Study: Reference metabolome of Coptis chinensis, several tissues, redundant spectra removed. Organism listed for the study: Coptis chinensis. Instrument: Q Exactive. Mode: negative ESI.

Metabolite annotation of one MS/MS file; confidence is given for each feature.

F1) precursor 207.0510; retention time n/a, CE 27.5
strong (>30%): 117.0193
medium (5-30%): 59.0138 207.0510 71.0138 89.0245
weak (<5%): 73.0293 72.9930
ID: Fragments: 117.0193 C4H5O4-, 71.0138 C3H3O2-, 59.0138 C2H3O2-. Likely formula C7H12O7 ([M-H]-, ion C7H11O7-). (p = 0.97).
Chance of each structure for C7H12O7 [M-H]-: 2,4,5,6,7-pentahydroxy-3-oxoheptanal, O=CC(O)C(=O)C(O)C(O)C(O)CO 11%; not listed 89%

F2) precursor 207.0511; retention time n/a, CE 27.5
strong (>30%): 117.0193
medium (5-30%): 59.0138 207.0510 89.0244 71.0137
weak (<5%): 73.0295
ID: Likely formula C7H12O7 ([M-H]-, ion C7H11O7-). (p = 0.97).
Chance of each structure for C7H12O7 [M-H]-: 2,4,5,6,7-pentahydroxy-3-oxoheptanal, O=CC(O)C(=O)C(O)C(O)C(O)CO 11%; not listed 89%

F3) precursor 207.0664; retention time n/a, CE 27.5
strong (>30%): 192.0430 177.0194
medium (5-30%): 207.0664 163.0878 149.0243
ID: Main product ions: 177.0194 C9H5O4-, 149.0243 C8H5O3-. Neutral formula C11H12O4 ([M-H]-); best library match Sinapaldehyde, SMILES c1c(C=CC=O)cc(OC)c(O)c1OC. Class: Benzenoids / Phenols.

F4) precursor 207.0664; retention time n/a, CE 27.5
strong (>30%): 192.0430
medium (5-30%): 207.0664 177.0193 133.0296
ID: Putatively Methyl ferulate (C11H12O4, [M-H]-): COC(=O)C=Cc1ccc(O)c(OC)c1. Compound class: Phenylpropanoids and polyketides / Cinnamic acids and derivatives.

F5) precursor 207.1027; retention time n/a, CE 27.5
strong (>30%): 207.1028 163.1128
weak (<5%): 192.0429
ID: Ion formula C12H15O3-; adduct and structure open. (p = 1.00)

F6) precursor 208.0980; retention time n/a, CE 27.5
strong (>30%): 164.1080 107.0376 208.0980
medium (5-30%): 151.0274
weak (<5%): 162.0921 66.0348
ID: Likely formula C11H15NO3 ([M-H]-, ion C11H14NO3-). (p = 0.97)

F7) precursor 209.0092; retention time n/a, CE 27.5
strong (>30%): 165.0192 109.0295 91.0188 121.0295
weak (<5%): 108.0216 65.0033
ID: Assigned ions: 165.0192 C8H5O4-, 121.0295 C7H5O2-, 109.0295 C6H5O2-, 65.0033 C4HO-. Likely formula C9H6O6 ([M-H]-, ion C9H5O6-). (p = 0.99).
Chance of each structure for C9H6O6 [M-H]-: 1,3-benzodioxole-4,5-dicarboxylic acid, O=C(O)c1ccc2c(c1C(=O)O)OCO2 18%; Trimesic acid, O=C(O)c1cc(C(=O)O)cc(C(=O)O)c1 4%; not listed 78%

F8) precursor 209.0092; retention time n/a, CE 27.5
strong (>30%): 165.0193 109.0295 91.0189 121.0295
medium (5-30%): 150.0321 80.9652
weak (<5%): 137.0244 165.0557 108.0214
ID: Fragment formulas: 165.0193 C8H5O4-, 109.0295 C6H5O2-. Likely formula C9H6O6 ([M-H]-, ion C9H5O6-). (p = 0.99).
Chance of each structure for C9H6O6 [M-H]-: 1,3-benzodioxole-4,5-dicarboxylic acid, O=C(O)c1ccc2c(c1C(=O)O)OCO2 18%; Trimesic acid, O=C(O)c1cc(C(=O)O)cc(C(=O)O)c1 4%; not listed 78%

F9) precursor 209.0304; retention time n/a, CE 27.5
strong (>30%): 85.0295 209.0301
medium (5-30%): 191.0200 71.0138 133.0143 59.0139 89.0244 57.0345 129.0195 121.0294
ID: Peaks explained: 191.0200 C6H7O7-, 85.0295 C4H5O2-. [M-H]-, C6H10O8, O=C(O)C(O)C(O)C(O)C(O)C(=O)O, Mucic acid [level 2]. Class: Organic oxygen compounds > Organooxygen compounds.

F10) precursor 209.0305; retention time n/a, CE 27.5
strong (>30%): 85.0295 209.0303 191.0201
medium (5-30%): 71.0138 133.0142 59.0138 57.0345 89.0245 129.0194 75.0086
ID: Assigned ions: 191.0201 C6H7O7-, 85.0295 C4H5O2-, 71.0138 C3H3O2-. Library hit: Mucic acid; C6H10O8; [M-H]-; O=C(O)C(O)C(O)C(O)C(O)C(=O)O. Class: Organic oxygen compounds / Organooxygen compounds.

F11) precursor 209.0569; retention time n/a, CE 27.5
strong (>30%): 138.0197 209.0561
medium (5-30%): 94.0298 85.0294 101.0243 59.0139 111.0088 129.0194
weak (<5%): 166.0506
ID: Peaks explained: 138.0197 C6H4NO3-, 111.0088 C5H3O3-, 101.0243 C4H5O3-, 94.0298 C5H4NO-, 85.0294 C4H5O2-, 59.0139 C2H3O2-. Likely formula C9H10N2O4 ([M-H]-, ion C9H9N2O4-). (p = 0.89)

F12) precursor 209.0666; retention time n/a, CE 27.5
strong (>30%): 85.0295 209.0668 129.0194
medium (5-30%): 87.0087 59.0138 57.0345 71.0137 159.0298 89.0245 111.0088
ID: Likely formula C7H14O7 ([M-H]-, ion C7H13O7-). (p = 0.99).
Chance of each structure for C7H14O7 [M-H]-: 2,4,5,6-tetrahydroxy-3-methoxyhexanoic acid, COC(C(O)C(=O)O)C(O)C(O)CO (in silico) 12%; COC(CO)C(O)C(O)C(O)C(=O)O (in silico) 3%; not listed 85%
